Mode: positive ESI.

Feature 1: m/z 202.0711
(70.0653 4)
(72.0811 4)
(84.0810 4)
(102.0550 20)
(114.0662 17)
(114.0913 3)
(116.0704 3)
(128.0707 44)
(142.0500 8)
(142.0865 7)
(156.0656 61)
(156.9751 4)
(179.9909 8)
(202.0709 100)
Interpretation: Assigned ions: 156.0656 C7H10NO3+, 128.0707 C6H10NO2+, 102.0550 C4H8NO2+. Ion formula C8H12NO5+; adduct and structure open. Class: Carboxylic acids and derivatives. Estimated probability 0.98. RT 0.3 min.

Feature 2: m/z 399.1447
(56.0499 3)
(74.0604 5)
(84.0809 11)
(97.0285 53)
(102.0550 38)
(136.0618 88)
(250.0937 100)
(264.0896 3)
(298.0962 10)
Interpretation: Characteristic ions: 136.0618 protonated adenine. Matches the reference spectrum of S-adenosyl-L-methionine. Formula C15H22N6O5S, ion [M+H]+, structure n1cnc(N)c2ncn(C3OC(C[S+](C)CCC(N)C(=O)[O-])C(O)C3O)c12. Compound class: Nucleosides, nucleotides, and analogues / 5-deoxyribonucleosides. RT 0.3 min.

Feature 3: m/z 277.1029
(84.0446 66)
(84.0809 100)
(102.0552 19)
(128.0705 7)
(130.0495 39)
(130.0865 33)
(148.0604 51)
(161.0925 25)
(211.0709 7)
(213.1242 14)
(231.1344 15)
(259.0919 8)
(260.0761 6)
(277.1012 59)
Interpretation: Unknown. RT 0.3 min.

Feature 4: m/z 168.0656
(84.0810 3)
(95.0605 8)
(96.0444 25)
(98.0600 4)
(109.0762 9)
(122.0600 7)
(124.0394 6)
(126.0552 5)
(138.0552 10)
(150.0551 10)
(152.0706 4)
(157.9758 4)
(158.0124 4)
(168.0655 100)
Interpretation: Ion formula C8H10NO3+; adduct and structure open. Estimated probability 1.00. RT 0.3 min.

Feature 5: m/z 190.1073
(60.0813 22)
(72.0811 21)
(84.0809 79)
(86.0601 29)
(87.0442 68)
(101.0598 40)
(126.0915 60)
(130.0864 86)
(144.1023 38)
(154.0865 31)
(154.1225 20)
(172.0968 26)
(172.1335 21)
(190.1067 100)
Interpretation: Ion formula C8H16NO4+; adduct and structure open. Estimated probability 1.00. RT 0.3 min.

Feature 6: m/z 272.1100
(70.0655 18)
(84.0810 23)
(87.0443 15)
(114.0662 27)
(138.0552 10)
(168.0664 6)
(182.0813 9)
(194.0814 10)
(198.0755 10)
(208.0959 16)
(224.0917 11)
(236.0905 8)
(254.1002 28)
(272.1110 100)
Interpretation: Ion formula C10H19NNaO6+; adduct and structure open. Another ion of the same compound would help confirm this. Estimated probability 0.97. RT 0.4 min.

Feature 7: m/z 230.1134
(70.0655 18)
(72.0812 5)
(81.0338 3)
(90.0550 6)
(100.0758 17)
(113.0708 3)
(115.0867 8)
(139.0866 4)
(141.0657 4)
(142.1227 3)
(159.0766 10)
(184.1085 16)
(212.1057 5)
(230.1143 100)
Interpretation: Fragments: 184.1085 C8H14N3O2+, 159.0766 C6H11N2O3+, 115.0867 C5H11N2O+, 100.0758 C5H10NO+, 90.0550 C3H8NO2+, 70.0655 C4H8N+. Ion formula C9H16N3O4+; adduct and structure open. Estimated probability 0.92. RT 0.4 min.

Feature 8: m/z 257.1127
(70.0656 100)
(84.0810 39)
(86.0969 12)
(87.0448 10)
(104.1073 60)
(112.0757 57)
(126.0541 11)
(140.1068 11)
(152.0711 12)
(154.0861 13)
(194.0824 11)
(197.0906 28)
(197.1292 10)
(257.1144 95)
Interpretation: Ion formula C11H17N2O5+; adduct and structure open. Class: Carboxylic acids and derivatives. Estimated probability 0.92. RT 0.4 min.

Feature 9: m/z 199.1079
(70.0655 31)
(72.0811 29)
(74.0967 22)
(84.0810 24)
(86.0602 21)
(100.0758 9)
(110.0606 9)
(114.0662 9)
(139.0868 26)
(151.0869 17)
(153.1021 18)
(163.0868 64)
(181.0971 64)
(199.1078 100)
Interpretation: Ion formula C9H15N2O3+; adduct and structure open. Estimated probability 0.99. RT 0.4 min.

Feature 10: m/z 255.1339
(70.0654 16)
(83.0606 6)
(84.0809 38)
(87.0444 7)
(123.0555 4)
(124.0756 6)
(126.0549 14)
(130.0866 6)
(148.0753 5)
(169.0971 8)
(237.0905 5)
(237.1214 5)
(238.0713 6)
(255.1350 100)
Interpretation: Peaks explained: 126.0549 C6H8NO2+, 84.0809 C5H10N+, 70.0654 C4H8N+. Ion C12H19N2O4+, likely [M+H]+ of C12H18N2O4; structure open. Class: Carboxylic acids and derivatives. Estimated probability 0.78. RT 0.5 min.

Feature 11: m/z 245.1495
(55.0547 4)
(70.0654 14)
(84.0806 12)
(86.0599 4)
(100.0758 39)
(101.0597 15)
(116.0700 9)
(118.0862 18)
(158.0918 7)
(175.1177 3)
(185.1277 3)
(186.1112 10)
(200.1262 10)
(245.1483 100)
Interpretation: Ion formula C11H21N2O4+; adduct and structure open. Class: Carboxylic acids and derivatives. Estimated probability 1.00. RT 0.5 min.

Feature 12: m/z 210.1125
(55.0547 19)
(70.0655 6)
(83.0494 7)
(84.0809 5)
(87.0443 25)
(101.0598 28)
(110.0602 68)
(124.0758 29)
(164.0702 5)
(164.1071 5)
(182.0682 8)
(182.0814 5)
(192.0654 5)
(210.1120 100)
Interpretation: Assigned ions: 124.0758 C7H10NO+, 110.0602 C6H8NO+, 101.0598 C5H9O2+, 87.0443 C4H7O2+, 83.0494 C5H7O+, 55.0547 C4H7+. Ion formula C11H16NO3+; adduct and structure open. Estimated probability 0.99. RT 0.5 min.

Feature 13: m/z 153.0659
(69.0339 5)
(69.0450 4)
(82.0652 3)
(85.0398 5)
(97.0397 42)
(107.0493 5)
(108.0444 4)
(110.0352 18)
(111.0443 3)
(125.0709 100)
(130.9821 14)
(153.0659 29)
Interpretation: Ion formula C7H9N2O2+; adduct and structure open. Estimated probability 1.00. RT 0.5 min.
Possible structures for C7H10N2O3 [M+H-H2O]+ (probability): 4-(2-oxo-1H-imidazol-3-yl)butanoic acid, O=C(O)CCCn1cc[nH]c1=O, p=0.18; something else, p=0.82

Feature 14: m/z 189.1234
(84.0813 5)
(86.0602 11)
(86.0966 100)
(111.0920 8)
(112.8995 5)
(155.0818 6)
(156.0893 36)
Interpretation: Ion C8H17N2O3+, likely [M+H]+ of C8H16N2O3; structure open. Class: Carboxylic acids and derivatives. Estimated probability 0.96. RT 0.6 min.
Possible structures for C8H16N2O3 [M+H]+ (probability): Gly-Leu, CC(C)CC(NC(=O)CN)C(=O)O, p=0.30; Gly-Ile, CCC(C)C(NC(=O)CN)C(=O)O, p=0.05; something else, p=0.65

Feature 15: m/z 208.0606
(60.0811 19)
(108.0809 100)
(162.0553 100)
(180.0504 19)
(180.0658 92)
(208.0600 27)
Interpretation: Assigned ions: 180.0658 C9H10NO3+, 162.0553 C9H8NO2+, 108.0809 C7H10N+. Best ion formula, uncertain: C10H10NO4+. Estimated probability 0.88. RT 0.7 min.
Possible structures for C10H9NO4 [M+H]+ (probability): 2-(4-methoxy-1,3-benzoxazol-2-yl)acetic acid, COc1cccc2oc(CC(=O)O)nc12, p=0.12; 4-hydroxy-1-methyl-2-oxo-3H-indole-6-carboxylic acid, CN1C(=O)Cc2c(O)cc(C(=O)O)cc21, p=0.07; 2-methyl-3-oxo-4H-1,4-benzoxazine-2-carboxylic acid, CC1(C(=O)O)Oc2ccccc2NC1=O, p=0.04; something else, p=0.77

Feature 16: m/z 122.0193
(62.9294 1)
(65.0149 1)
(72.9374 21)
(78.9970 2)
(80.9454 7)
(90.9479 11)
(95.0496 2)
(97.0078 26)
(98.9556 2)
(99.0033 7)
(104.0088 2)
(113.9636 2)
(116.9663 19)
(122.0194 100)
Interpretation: Not annotated. RT 1.6 min.

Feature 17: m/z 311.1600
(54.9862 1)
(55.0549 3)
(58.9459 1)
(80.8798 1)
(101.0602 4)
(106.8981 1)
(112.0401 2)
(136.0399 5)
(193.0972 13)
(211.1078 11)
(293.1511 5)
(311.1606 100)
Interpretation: Main product ions: 211.1078 C10H15N2O3+, 193.0972 C10H13N2O2+, 136.0399 C7H6NO2+. Best formula C15H22N2O5 as [M+H]+; not identified further. RT 2.3 min.

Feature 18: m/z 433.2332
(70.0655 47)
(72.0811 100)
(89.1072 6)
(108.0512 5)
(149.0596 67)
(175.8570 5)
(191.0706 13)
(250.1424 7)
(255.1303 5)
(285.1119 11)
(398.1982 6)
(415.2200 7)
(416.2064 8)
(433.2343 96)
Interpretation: Ion formula C23H33N2O6+; adduct and structure open. Estimated probability 0.99. RT 2.3 min.

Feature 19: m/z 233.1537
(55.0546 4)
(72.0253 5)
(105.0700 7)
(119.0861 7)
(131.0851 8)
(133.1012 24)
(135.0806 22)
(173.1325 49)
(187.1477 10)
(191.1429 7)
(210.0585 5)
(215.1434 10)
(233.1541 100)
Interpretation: Peaks explained: 215.1434 C15H19O+, 173.1325 C13H17+, 135.0806 C9H11O+, 133.1012 C10H13+. Ion formula C15H21O2+; adduct and structure open. Estimated probability 0.99. RT 2.4 min.

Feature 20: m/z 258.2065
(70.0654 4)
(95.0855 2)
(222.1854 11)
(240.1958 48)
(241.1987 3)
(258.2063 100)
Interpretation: Ion C14H28NO3+, likely [M+H]+ of C14H27NO3; structure open. Estimated probability 0.95. RT 2.7 min.
Possible structures for C14H27NO3 [M+H]+ (probability): CC1NC(CCCCCCCC(=O)O)CCC1O, p=0.21; something else, p=0.79

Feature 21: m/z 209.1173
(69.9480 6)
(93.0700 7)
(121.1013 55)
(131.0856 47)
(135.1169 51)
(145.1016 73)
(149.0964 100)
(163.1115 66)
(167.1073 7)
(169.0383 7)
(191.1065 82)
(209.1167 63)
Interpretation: Ion C12H17O3+, likely [M+H]+ of C12H16O3; structure open. Estimated probability 0.94. RT 2.7 min.

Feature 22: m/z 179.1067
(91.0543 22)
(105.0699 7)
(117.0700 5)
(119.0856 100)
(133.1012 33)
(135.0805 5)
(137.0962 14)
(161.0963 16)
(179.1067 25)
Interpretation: Main product ions: 133.1012 C10H13+, 119.0856 C9H11+, 91.0543 C7H7+. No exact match. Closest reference: 3-hydroxy-4,6-nonadienoic acid, CCC=CC=CC(O)CC(=O)O ([M+H-H2O]+ 153.0910), shifted by +26.0157 (+C2H2). (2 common, 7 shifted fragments) That gives C11H15O2+. Likely change: C2H2 more (two carbons and a double bond). The link is tentative. RT 2.7 min.

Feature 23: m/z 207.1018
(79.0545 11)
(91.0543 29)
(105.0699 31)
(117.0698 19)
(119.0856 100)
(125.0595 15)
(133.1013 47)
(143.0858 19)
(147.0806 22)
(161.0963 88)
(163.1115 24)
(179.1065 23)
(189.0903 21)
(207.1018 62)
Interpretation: Main product ions: 161.0963 C11H13O+, 133.1013 C10H13+, 119.0856 C9H11+, 105.0699 C8H9+. Ion formula C12H15O3+; adduct and structure open. Estimated probability 1.00. RT 2.7 min.

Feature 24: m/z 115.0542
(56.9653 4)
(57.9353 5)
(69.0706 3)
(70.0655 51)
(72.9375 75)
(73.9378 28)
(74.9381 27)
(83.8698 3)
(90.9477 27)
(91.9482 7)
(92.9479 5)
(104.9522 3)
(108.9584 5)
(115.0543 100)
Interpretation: Unassigned. RT 2.7 min.

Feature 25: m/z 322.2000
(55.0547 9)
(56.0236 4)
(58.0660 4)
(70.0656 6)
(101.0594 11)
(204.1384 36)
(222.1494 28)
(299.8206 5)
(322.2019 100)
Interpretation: Peaks explained: 222.1494 C13H20NO2+, 204.1384 C13H18NO+, 101.0594 C5H9O2+, 55.0547 C4H7+. Ion formula C18H28NO4+; adduct and structure open. Estimated probability 1.00. RT 2.8 min.

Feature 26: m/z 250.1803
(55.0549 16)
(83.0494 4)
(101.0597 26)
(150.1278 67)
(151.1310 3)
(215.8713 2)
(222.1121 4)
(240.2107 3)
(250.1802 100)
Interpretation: Peaks explained: 150.1278 C10H16N+, 101.0597 C5H9O2+, 83.0494 C5H7O+, 55.0549 C4H7+. Ion formula C15H24NO2+; adduct and structure open. Estimated probability 1.00. RT 2.9 min.

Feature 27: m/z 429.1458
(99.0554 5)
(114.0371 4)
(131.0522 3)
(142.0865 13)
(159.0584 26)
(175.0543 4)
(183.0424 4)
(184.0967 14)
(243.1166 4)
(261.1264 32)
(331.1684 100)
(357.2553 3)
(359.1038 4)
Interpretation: Ion C15H30N2O8PS+, likely [M+H]+ of C15H29N2O8PS; structure open. Class: Carboxylic acids and derivatives. Estimated probability 0.95. RT 2.9 min.
Possible structures for C15H29N2O8PS [M+H]+ (probability): butanoyl-4'-phosphopantetheine, CCCC(=O)SCCNC(=O)CCNC(=O)C(O)C(C)(C)COP(=O)(O)O, p=0.48; something else, p=0.52

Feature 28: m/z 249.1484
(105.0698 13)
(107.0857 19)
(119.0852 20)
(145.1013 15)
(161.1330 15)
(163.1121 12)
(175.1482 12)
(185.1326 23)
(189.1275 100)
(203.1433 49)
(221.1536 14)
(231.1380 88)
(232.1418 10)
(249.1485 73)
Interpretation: Ion formula C15H21O3+; adduct and structure open. Class: Prenol lipids. Estimated probability 1.00. RT 3.0 min.

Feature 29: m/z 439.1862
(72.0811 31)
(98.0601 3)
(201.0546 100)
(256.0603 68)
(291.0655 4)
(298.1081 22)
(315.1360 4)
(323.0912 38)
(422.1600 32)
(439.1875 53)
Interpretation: Best ion formula, uncertain: C24H27N2O6+. Estimated probability 0.88. RT 3.0 min.

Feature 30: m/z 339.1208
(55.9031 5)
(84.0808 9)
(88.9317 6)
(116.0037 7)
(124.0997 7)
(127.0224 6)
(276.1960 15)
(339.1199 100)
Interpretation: Not annotated. RT 3.2 min.

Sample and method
Sample origin: Mus musculus
Mass spectrometer: Q Exactive
This injection: social defeat: SD; treatment: vehicle (borate-buffered saline); latitude and longitude as deposited: 40.10 N, 107.25 W; method: C18 reverse phase, positive mode, Q Exactive; material: feces; setting: normal light:dark cycle; time: day 62; strain: C57BL/6N
Project: ONR Primary - Stool
